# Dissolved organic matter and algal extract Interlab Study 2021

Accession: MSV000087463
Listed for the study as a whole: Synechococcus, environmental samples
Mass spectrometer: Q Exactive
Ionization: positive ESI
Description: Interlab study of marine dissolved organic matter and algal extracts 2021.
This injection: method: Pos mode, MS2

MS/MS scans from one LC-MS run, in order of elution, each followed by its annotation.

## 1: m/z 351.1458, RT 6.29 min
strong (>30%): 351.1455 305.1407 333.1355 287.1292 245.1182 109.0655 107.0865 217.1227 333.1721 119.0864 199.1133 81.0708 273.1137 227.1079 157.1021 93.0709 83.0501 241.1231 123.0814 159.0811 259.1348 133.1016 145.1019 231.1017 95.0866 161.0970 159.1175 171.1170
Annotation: C18H23O7+; most likely C18H22O7 as [M+H]+. No structure assigned. Confidence 0.92.
Assigned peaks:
351.1455 = precursor
333.1355 = C18H21O6+ loss of H2O
305.1407 = C17H21O5+ loss of CH2O2
287.1292 = C17H19O4+ loss of CH2O2 + H2O
273.1137 = C16H17O4+ loss of C2H6O3
259.1348 = C16H19O3+ loss of C2H4O4
245.1182 = C15H17O3+
241.1231 = C16H17O2+
231.1017 = C14H15O3+
227.1079 = C15H15O2+
217.1227 = C14H17O2+
199.1133 = C14H15O+
171.1170 = C13H15+
161.0970 = C11H13O+
159.1175 = C12H15+
159.0811 = C11H11O+
157.1021 = C12H13+
145.1019 = C11H13+
119.0864 = C9H11+
109.0655 = C7H9O+
107.0865 = C8H11+
95.0866 = C7H11+
93.0709 = C7H9+
83.0501 = C5H7O+
81.0708 = C6H9+
Possible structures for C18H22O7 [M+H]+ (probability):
0.15 CC1C(=O)OC2CC34C5CC(C(C)(C)C)C3C(=O)OC4(C(=O)O5)C21O
0.05 CC(C)C1OC(=O)C2=C1C(O)C1OC(=O)C3(C)C(O)C4OC4C2(C)C13
0.04 CC(O)C1OC(=O)C=C2C3(C)C(O)CCC4(C)C(=O)OC(C43)C3OC213
0.76 other

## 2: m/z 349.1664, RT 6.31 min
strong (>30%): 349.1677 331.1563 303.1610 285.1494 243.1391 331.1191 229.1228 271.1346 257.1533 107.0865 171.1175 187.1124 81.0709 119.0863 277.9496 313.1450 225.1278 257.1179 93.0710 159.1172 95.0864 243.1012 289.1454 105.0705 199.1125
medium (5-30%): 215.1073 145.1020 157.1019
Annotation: C19H25O6+; most likely C19H24O6 as [M+H]+. No structure assigned. Confidence 0.86.
Assigned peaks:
349.1677 = precursor
331.1563 = C19H23O5+ loss of H2O
313.1450 = C19H21O4+ loss of 2 H2O
303.1610 = C18H23O4+ loss of CH2O2
289.1454 = C17H21O4+ loss of C2H4O2
285.1494 = C18H21O3+ loss of CH2O2 + H2O
271.1346 = C17H19O3+ loss of C2H6O3
257.1179 = C16H17O3+ loss of C3H8O3
243.1391 = C16H19O2+
229.1228 = C15H17O2+
225.1278 = C16H17O+
215.1073 = C14H15O2+
199.1125 = C14H15O+
187.1124 = C13H15O+
171.1175 = C13H15+
159.1172 = C12H15+
157.1019 = C12H13+
145.1020 = C11H13+
119.0863 = C9H11+
107.0865 = C8H11+
105.0705 = C8H9+
95.0864 = C7H11+
93.0710 = C7H9+
81.0709 = C6H9+

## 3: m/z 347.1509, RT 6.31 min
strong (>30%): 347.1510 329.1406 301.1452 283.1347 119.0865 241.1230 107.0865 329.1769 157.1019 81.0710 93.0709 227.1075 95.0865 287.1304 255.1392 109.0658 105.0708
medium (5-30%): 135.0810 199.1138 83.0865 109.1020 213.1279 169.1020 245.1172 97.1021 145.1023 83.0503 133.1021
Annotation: Ion formula C19H23O6+; adduct and structure open. Confidence 1.00.
Assigned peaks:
347.1510 = precursor
329.1406 = C19H21O5+ loss of H2O
301.1452 = C18H21O4+ loss of CH2O2
287.1304 = C17H19O4+ loss of C2H4O2
283.1347 = C18H19O3+ loss of CH2O2 + H2O
255.1392 = C17H19O2+ loss of C2H4O4
245.1172 = C15H17O3+
241.1230 = C16H17O2+
227.1075 = C15H15O2+
213.1279 = C15H17O+
199.1138 = C14H15O+
169.1020 = C13H13+
157.1019 = C12H13+
145.1023 = C11H13+
119.0865 = C9H11+
109.1020 = C8H13+
109.0658 = C7H9O+
107.0865 = C8H11+
105.0708 = C8H9+
97.1021 = C7H13+
95.0865 = C7H11+
93.0709 = C7H9+
83.0865 = C6H11+
83.0503 = C5H7O+
81.0710 = C6H9+

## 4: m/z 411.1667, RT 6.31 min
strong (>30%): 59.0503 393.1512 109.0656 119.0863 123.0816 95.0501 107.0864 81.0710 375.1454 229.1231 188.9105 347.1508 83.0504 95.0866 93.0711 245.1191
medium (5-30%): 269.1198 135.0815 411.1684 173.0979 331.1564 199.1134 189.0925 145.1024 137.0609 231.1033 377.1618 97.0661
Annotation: C20H27O9+; most likely C20H26O9 as [M+H]+. No structure assigned. Confidence 0.97.
Assigned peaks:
411.1684 = precursor
375.1454 = C20H23O7+ loss of 2 H2O
347.1508 = C19H23O6+ loss of CH2O2 + H2O
331.1564 = C19H23O5+ loss of CH4O4
269.1198 = C17H17O3+
245.1191 = C15H17O3+
231.1033 = C14H15O3+
229.1231 = C15H17O2+
199.1134 = C14H15O+
189.0925 = C12H13O2+
173.0979 = C12H13O+
145.1024 = C11H13+
137.0609 = C8H9O2+
119.0863 = C9H11+
109.0656 = C7H9O+
107.0864 = C8H11+
97.0661 = C6H9O+
95.0866 = C7H11+
95.0501 = C6H7O+
93.0711 = C7H9+
83.0504 = C5H7O+
81.0710 = C6H9+
59.0503 = C3H7O+

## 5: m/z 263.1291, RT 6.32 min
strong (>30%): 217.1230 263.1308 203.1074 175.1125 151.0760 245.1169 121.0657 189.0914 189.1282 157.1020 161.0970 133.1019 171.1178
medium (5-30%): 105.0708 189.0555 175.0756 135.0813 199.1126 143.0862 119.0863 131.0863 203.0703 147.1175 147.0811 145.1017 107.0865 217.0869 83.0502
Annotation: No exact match. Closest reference: Terrecyclic Acid, C=C1C(=O)CC2C3CCC(C(=O)O)C12CC3(C)C ([M+H]+ 249.1485), shifted by +13.9793 (+O -H2). (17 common, 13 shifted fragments) Formula C15H18O4, [M+H]+. Treat the relationship as a lead only.
Assigned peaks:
263.1308 = precursor
217.1230 = C14H17O2+ loss of CH2O2
203.1074 = C13H15O2+ loss of C2H4O2
199.1126 = C14H15O+ loss of CH2O2 + H2O
189.1282 = C13H17O+ loss of C2H2O3
189.0914 = C12H13O2+ loss of C3H6O2
189.0555 = C11H9O3+ loss of C4H10O
175.1125 = C12H15O+ loss of C3H4O3
175.0756 = C11H11O2+ loss of C4H8O2
171.1178 = C13H15+ loss of C2H4O4
161.0970 = C11H13O+
157.1020 = C12H13+
151.0760 = C9H11O2+
147.1175 = C11H15+
147.0811 = C10H11O+
145.1017 = C11H13+
143.0862 = C11H11+
131.0863 = C10H11+
121.0657 = C8H9O+
119.0863 = C9H11+
107.0865 = C8H11+
105.0708 = C8H9+

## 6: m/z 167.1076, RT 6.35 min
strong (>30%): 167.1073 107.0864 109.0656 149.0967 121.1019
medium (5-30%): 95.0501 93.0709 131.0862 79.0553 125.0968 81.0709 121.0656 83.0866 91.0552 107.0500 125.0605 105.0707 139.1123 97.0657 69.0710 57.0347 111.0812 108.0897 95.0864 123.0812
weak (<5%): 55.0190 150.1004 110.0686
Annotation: Ion formula C10H15O2+; adduct and structure open. Confidence 1.00.
Assigned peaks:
167.1073 = precursor
149.0967 = C10H13O+ loss of H2O
139.1123 = C9H15O+ loss of CO
131.0862 = C10H11+ loss of 2 H2O
125.0968 = C8H13O+ loss of C2H2O
125.0605 = C7H9O2+ loss of C3H6
121.0656 = C8H9O+ loss of C2H6O
111.0812 = C7H11O+ loss of C3H4O
109.0656 = C7H9O+ loss of C3H6O
107.0864 = C8H11+ loss of C2H4O2
107.0500 = C7H7O+ loss of C3H8O
105.0707 = C8H9+ loss of C2H6O2
97.0657 = C6H9O+ loss of C4H6O
95.0864 = C7H11+ loss of C3H4O2
95.0501 = C6H7O+ loss of C4H8O
93.0709 = C7H9+ loss of C3H6O2
91.0552 = C7H7+ loss of C3H8O2
83.0866 = C6H11+ loss of C4H4O2
81.0709 = C6H9+ loss of C4H6O2
79.0553 = C6H7+ loss of C4H8O2
69.0710 = C5H9+ loss of C5H6O2
57.0347 = C3H5O+
55.0190 = C3H3O+

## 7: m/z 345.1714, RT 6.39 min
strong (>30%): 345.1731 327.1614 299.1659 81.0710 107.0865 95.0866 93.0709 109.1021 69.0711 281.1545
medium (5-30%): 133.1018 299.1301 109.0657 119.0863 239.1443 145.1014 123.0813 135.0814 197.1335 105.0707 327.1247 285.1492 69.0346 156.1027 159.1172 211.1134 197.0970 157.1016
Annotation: Ion formula C20H25O5+; adduct and structure open. Confidence 0.99.
Assigned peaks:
345.1731 = precursor
327.1614 = C20H23O4+ loss of H2O
299.1659 = C19H23O3+ loss of CH2O2
299.1301 = C18H19O4+ loss of C2H6O
285.1492 = C18H21O3+ loss of C2H4O2
281.1545 = C19H21O2+ loss of CH2O2 + H2O
239.1443 = C17H19O+
211.1134 = C15H15O+
197.1335 = C15H17+
197.0970 = C14H13O+
159.1172 = C12H15+
157.1016 = C12H13+
145.1014 = C11H13+
119.0863 = C9H11+
109.1021 = C8H13+
109.0657 = C7H9O+
107.0865 = C8H11+
105.0707 = C8H9+
95.0866 = C7H11+
93.0709 = C7H9+
81.0710 = C6H9+
69.0711 = C5H9+
69.0346 = C4H5O+

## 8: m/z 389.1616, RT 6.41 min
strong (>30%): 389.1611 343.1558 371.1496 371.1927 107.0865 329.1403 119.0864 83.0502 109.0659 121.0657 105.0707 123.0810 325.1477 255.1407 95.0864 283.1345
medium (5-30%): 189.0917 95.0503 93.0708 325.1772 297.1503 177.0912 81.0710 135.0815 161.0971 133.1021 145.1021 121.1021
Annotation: Ion formula C21H25O7+; adduct and structure open. Confidence 1.00.
Assigned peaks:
389.1611 = precursor
371.1496 = C21H23O6+ loss of H2O
343.1558 = C20H23O5+ loss of CH2O2
329.1403 = C19H21O5+ loss of C2H4O2
297.1503 = C19H21O3+ loss of C2H4O4
283.1345 = C18H19O3+
255.1407 = C17H19O2+
189.0917 = C12H13O2+
177.0912 = C11H13O2+
161.0971 = C11H13O+
145.1021 = C11H13+
121.0657 = C8H9O+
119.0864 = C9H11+
109.0659 = C7H9O+
107.0865 = C8H11+
105.0707 = C8H9+
95.0864 = C7H11+
95.0503 = C6H7O+
93.0708 = C7H9+
83.0502 = C5H7O+
81.0710 = C6H9+

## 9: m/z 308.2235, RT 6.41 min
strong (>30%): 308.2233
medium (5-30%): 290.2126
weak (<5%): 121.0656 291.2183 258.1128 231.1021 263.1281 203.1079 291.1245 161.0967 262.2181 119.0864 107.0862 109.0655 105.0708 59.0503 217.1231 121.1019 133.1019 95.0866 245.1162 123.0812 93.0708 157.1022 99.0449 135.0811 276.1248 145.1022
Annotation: Ion formula C18H30NO3+; adduct and structure open. Confidence 1.00.
Assigned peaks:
308.2233 = precursor
290.2126 = C18H28NO2+ loss of H2O
262.2181 = C17H28NO+ loss of CH2O2
161.0967 = C11H13O+
157.1022 = C12H13+
145.1022 = C11H13+
121.0656 = C8H9O+
119.0864 = C9H11+
109.0655 = C7H9O+
107.0862 = C8H11+
105.0708 = C8H9+
99.0449 = C5H7O2+
95.0866 = C7H11+
93.0708 = C7H9+
59.0503 = C3H7O+

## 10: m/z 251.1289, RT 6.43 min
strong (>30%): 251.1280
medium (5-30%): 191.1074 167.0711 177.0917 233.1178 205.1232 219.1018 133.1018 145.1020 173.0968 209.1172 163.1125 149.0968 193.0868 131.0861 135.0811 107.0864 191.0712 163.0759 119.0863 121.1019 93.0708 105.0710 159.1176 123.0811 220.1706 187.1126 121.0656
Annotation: Ion formula C14H19O4+; adduct and structure open. Confidence 1.00.
Assigned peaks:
251.1280 = precursor
233.1178 = C14H17O3+ loss of H2O
219.1018 = C13H15O3+ loss of CH4O
209.1172 = C12H17O3+ loss of C2H2O
205.1232 = C13H17O2+ loss of CH2O2
193.0868 = C11H13O3+ loss of C3H6O
191.1074 = C12H15O2+ loss of C2H4O2
191.0712 = C11H11O3+ loss of C3H8O
187.1126 = C13H15O+ loss of CH2O2 + H2O
177.0917 = C11H13O2+ loss of C3H6O2
173.0968 = C12H13O+ loss of C2H6O3
167.0711 = C9H11O3+ loss of C5H8O
163.1125 = C11H15O+ loss of C3H4O3
163.0759 = C10H11O2+ loss of C4H8O2
159.1176 = C12H15+ loss of C2H4O4
149.0968 = C10H13O+
145.1020 = C11H13+
131.0861 = C10H11+
121.0656 = C8H9O+
119.0863 = C9H11+
107.0864 = C8H11+
105.0710 = C8H9+
93.0708 = C7H9+

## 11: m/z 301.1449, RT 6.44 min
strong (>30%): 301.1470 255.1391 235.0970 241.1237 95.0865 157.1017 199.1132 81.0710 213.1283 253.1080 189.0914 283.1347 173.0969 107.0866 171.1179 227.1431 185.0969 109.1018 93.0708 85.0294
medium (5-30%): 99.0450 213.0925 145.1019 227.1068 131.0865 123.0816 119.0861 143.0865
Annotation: Ion formula C18H21O4+; adduct and structure open. Confidence 1.00.
Assigned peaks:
301.1470 = precursor
283.1347 = C18H19O3+ loss of H2O
255.1391 = C17H19O2+ loss of CH2O2
241.1237 = C16H17O2+ loss of C2H4O2
235.0970 = C13H15O4+ loss of C5H6
227.1431 = C16H19O+ loss of C2H2O3
227.1068 = C15H15O2+ loss of C3H6O2
213.1283 = C15H17O+ loss of C3H4O3
213.0925 = C14H13O2+ loss of C4H8O2
199.1132 = C14H15O+
189.0914 = C12H13O2+
185.0969 = C13H13O+
173.0969 = C12H13O+
171.1179 = C13H15+
157.1017 = C12H13+
145.1019 = C11H13+
143.0865 = C11H11+
131.0865 = C10H11+
119.0861 = C9H11+
109.1018 = C8H13+
107.0866 = C8H11+
99.0450 = C5H7O2+
95.0865 = C7H11+
93.0708 = C7H9+
85.0294 = C4H5O2+
81.0710 = C6H9+

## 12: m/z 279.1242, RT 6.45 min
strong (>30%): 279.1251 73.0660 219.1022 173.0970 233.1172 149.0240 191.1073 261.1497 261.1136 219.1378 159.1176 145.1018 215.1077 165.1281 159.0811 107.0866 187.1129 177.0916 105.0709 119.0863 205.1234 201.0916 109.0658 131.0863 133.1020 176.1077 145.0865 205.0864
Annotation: C15H19O5+; most likely C15H18O5 as [M+H]+. No structure assigned. Confidence 0.91.
Assigned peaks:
279.1251 = precursor
261.1136 = C15H17O4+ loss of H2O
233.1172 = C14H17O3+ loss of CH2O2
219.1022 = C13H15O3+ loss of C2H4O2
215.1077 = C14H15O2+ loss of CH2O2 + H2O
205.1234 = C13H17O2+ loss of C2H2O3
205.0864 = C12H13O3+ loss of C3H6O2
201.0916 = C13H13O2+ loss of C2H6O3
191.1073 = C12H15O2+ loss of C3H4O3
187.1129 = C13H15O+ loss of C2H4O4
177.0916 = C11H13O2+
173.0970 = C12H13O+
165.1281 = C11H17O+
159.1176 = C12H15+
159.0811 = C11H11O+
149.0240 = C8H5O3+
145.1018 = C11H13+
145.0865 = C7H13O3+
131.0863 = C10H11+
119.0863 = C9H11+
109.0658 = C7H9O+
107.0866 = C8H11+
105.0709 = C8H9+
73.0660 = C4H9O+

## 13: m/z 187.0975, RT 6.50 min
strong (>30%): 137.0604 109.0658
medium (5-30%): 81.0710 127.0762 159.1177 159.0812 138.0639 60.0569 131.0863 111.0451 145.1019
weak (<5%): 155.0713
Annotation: C9H15O4+; most likely C9H14O4 as [M+H]+. No structure assigned. Confidence 0.94.
Assigned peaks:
155.0713 = C8H11O3+ loss of CH4O
137.0604 = C8H9O2+ loss of CH6O2
127.0762 = C7H11O2+ loss of C2H4O2
111.0451 = C6H7O2+ loss of C3H8O2
109.0658 = C7H9O+ loss of C2H6O3
81.0710 = C6H9+

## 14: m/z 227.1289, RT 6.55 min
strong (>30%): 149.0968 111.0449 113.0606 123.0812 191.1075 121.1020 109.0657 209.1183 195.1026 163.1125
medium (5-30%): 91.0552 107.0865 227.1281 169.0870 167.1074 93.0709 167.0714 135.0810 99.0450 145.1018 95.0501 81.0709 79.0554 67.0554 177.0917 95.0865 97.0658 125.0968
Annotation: C12H19O4+; most likely C12H18O4 as [M+H]+. No structure assigned. Confidence 0.95.
Assigned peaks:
227.1281 = precursor
209.1183 = C12H17O3+ loss of H2O
195.1026 = C11H15O3+ loss of CH4O
191.1075 = C12H15O2+ loss of 2 H2O
177.0917 = C11H13O2+ loss of CH6O2
169.0870 = C9H13O3+ loss of C3H6O
167.1074 = C10H15O2+ loss of C2H4O2
167.0714 = C9H11O3+ loss of C3H8O
163.1125 = C11H15O+ loss of CH2O2 + H2O
149.0968 = C10H13O+ loss of C2H6O3
145.1018 = C11H13+ loss of CH6O4
125.0968 = C8H13O+
113.0606 = C6H9O2+
111.0449 = C6H7O2+
109.0657 = C7H9O+
107.0865 = C8H11+
99.0450 = C5H7O2+
97.0658 = C6H9O+
95.0865 = C7H11+
95.0501 = C6H7O+
93.0709 = C7H9+
91.0552 = C7H7+
81.0709 = C6H9+
79.0554 = C6H7+
67.0554 = C5H7+

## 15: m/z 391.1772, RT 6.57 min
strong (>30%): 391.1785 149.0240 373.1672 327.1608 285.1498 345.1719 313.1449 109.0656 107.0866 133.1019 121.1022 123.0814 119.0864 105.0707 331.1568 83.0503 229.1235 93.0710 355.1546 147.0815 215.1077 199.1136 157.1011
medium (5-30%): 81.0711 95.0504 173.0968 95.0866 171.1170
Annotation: C21H27O7+; most likely C21H26O7 as [M+H]+. No structure assigned. Confidence 0.74.
Assigned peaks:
391.1785 = precursor
373.1672 = C21H25O6+ loss of H2O
355.1546 = C21H23O5+ loss of 2 H2O
345.1719 = C20H25O5+ loss of CH2O2
331.1568 = C19H23O5+ loss of C2H4O2
327.1608 = C20H23O4+ loss of CH2O2 + H2O
313.1449 = C19H21O4+ loss of C2H6O3
285.1498 = C18H21O3+
229.1235 = C15H17O2+
215.1077 = C14H15O2+
199.1136 = C14H15O+
173.0968 = C12H13O+
171.1170 = C13H15+
149.0240 = C8H5O3+
147.0815 = C10H11O+
119.0864 = C9H11+
109.0656 = C7H9O+
107.0866 = C8H11+
105.0707 = C8H9+
95.0866 = C7H11+
95.0504 = C6H7O+
93.0710 = C7H9+
83.0503 = C5H7O+
81.0711 = C6H9+

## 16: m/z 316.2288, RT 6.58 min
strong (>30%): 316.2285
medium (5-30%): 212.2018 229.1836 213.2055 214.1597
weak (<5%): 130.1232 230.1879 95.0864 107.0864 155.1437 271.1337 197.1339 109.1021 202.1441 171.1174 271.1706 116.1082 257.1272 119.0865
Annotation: Ion formula C20H30NO2+; adduct and structure open. Confidence 0.99.
Assigned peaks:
316.2285 = precursor
271.1706 = C18H23O2+ loss of C2H7N
229.1836 = C16H23N+•
214.1597 = C15H20N+
212.2018 = C13H26NO+
197.1339 = C15H17+
171.1174 = C13H15+
155.1437 = C10H19O+
130.1232 = C7H16NO+
119.0865 = C9H11+
116.1082 = C6H14NO+
109.1021 = C8H13+
107.0864 = C8H11+
95.0864 = C7H11+

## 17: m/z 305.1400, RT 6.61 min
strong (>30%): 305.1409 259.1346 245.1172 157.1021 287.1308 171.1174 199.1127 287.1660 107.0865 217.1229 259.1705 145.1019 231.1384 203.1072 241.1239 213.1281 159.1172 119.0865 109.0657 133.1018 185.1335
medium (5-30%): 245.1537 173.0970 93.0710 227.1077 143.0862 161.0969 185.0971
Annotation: Ion formula C17H21O5+; adduct and structure open. Confidence 1.00.
Assigned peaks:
305.1409 = precursor
287.1308 = C17H19O4+ loss of H2O
259.1346 = C16H19O3+ loss of CH2O2
245.1172 = C15H17O3+ loss of C2H4O2
241.1239 = C16H17O2+ loss of CH2O2 + H2O
231.1384 = C15H19O2+ loss of C2H2O3
227.1077 = C15H15O2+ loss of C2H6O3
217.1229 = C14H17O2+ loss of C3H4O3
213.1281 = C15H17O+ loss of C2H4O4
203.1072 = C13H15O2+
199.1127 = C14H15O+
185.1335 = C14H17+
185.0971 = C13H13O+
173.0970 = C12H13O+
171.1174 = C13H15+
161.0969 = C11H13O+
159.1172 = C12H15+
157.1021 = C12H13+
145.1019 = C11H13+
143.0862 = C11H11+
119.0865 = C9H11+
109.0657 = C7H9O+
107.0865 = C8H11+
93.0710 = C7H9+

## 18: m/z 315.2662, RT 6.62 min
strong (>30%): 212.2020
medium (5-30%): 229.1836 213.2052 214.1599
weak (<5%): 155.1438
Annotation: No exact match. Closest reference: Lauramidopropyl betaine, CCCCCCCCCCCC(=O)NCCC[N+](C)(C)CC(=O)O ([M]+ 343.2955), shifted by -28.0313 (-C2H4). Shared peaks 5, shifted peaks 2. Ion formula C17H35N2O3+. The formula is firmer than the structure.
Assigned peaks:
212.2020 = C13H26NO+

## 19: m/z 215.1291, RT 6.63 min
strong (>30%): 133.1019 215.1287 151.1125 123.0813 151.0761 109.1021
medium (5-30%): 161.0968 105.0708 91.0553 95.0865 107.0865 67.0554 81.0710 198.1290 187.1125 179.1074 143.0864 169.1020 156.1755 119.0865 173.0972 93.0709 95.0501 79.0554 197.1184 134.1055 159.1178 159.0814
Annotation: C11H19O4+; most likely C11H18O4 as [M+H]+. No structure assigned. Confidence 0.85.
Assigned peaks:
215.1287 = precursor
197.1184 = C11H17O3+ loss of H2O
179.1074 = C11H15O2+ loss of 2 H2O
161.0968 = C11H13O+ loss of 3 H2O
151.1125 = C10H15O+ loss of CH2O2 + H2O
151.0761 = C9H11O2+ loss of C2H8O2
143.0864 = C11H11+ loss of H8O4
119.0865 = C9H11+ loss of C2H8O4
109.1021 = C8H13+
107.0865 = C8H11+
105.0708 = C8H9+
95.0865 = C7H11+
95.0501 = C6H7O+
93.0709 = C7H9+
91.0553 = C7H7+
81.0710 = C6H9+
79.0554 = C6H7+
67.0554 = C5H7+

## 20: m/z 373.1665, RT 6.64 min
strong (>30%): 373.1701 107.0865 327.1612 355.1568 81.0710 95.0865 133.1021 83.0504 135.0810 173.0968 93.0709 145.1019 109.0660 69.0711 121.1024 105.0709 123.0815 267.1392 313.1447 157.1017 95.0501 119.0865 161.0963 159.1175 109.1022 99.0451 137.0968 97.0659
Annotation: Ion formula C21H25O6+; adduct and structure open. Confidence 1.00.
Assigned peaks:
373.1701 = precursor
355.1568 = C21H23O5+ loss of H2O
327.1612 = C20H23O4+ loss of CH2O2
313.1447 = C19H21O4+ loss of C2H4O2
267.1392 = C18H19O2+
173.0968 = C12H13O+
161.0963 = C11H13O+
159.1175 = C12H15+
157.1017 = C12H13+
145.1019 = C11H13+
137.0968 = C9H13O+
119.0865 = C9H11+
109.1022 = C8H13+
109.0660 = C7H9O+
107.0865 = C8H11+
105.0709 = C8H9+
99.0451 = C5H7O2+
97.0659 = C6H9O+
95.0865 = C7H11+
95.0501 = C6H7O+
93.0709 = C7H9+
83.0504 = C5H7O+
81.0710 = C6H9+
69.0711 = C5H9+

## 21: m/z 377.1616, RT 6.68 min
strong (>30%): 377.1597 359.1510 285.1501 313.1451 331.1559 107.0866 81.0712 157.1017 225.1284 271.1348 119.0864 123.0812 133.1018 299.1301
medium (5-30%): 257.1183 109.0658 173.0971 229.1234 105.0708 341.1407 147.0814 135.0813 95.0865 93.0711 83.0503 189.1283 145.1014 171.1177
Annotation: Ion formula C20H25O7+; adduct and structure open. Confidence 1.00.
Assigned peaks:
377.1597 = precursor
359.1510 = C20H23O6+ loss of H2O
341.1407 = C20H21O5+ loss of 2 H2O
331.1559 = C19H23O5+ loss of CH2O2
313.1451 = C19H21O4+ loss of CH2O2 + H2O
299.1301 = C18H19O4+ loss of C2H6O3
285.1501 = C18H21O3+ loss of C2H4O4
271.1348 = C17H19O3+
257.1183 = C16H17O3+
229.1234 = C15H17O2+
225.1284 = C16H17O+
189.1283 = C13H17O+
173.0971 = C12H13O+
171.1177 = C13H15+
157.1017 = C12H13+
147.0814 = C10H11O+
145.1014 = C11H13+
119.0864 = C9H11+
109.0658 = C7H9O+
107.0866 = C8H11+
105.0708 = C8H9+
95.0865 = C7H11+
93.0711 = C7H9+
83.0503 = C5H7O+
81.0712 = C6H9+

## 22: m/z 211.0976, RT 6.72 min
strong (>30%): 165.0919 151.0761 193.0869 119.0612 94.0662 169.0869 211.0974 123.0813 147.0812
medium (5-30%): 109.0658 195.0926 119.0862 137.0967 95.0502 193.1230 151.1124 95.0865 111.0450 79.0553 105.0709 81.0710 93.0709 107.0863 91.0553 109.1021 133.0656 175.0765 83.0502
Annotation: Ion formula C11H15O4+; adduct and structure open. Confidence 1.00.
Assigned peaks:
211.0974 = precursor
193.0869 = C11H13O3+ loss of H2O
175.0765 = C11H11O2+ loss of 2 H2O
169.0869 = C9H13O3+ loss of C2H2O
165.0919 = C10H13O2+ loss of CH2O2
151.0761 = C9H11O2+ loss of C2H4O2
147.0812 = C10H11O+ loss of CH2O2 + H2O
137.0967 = C9H13O+ loss of C2H2O3
133.0656 = C9H9O+ loss of C2H6O3
119.0862 = C9H11+ loss of C2H4O4
111.0450 = C6H7O2+
109.1021 = C8H13+
109.0658 = C7H9O+
107.0863 = C8H11+
105.0709 = C8H9+
95.0865 = C7H11+
95.0502 = C6H7O+
93.0709 = C7H9+
91.0553 = C7H7+
83.0502 = C5H7O+
81.0710 = C6H9+
79.0553 = C6H7+
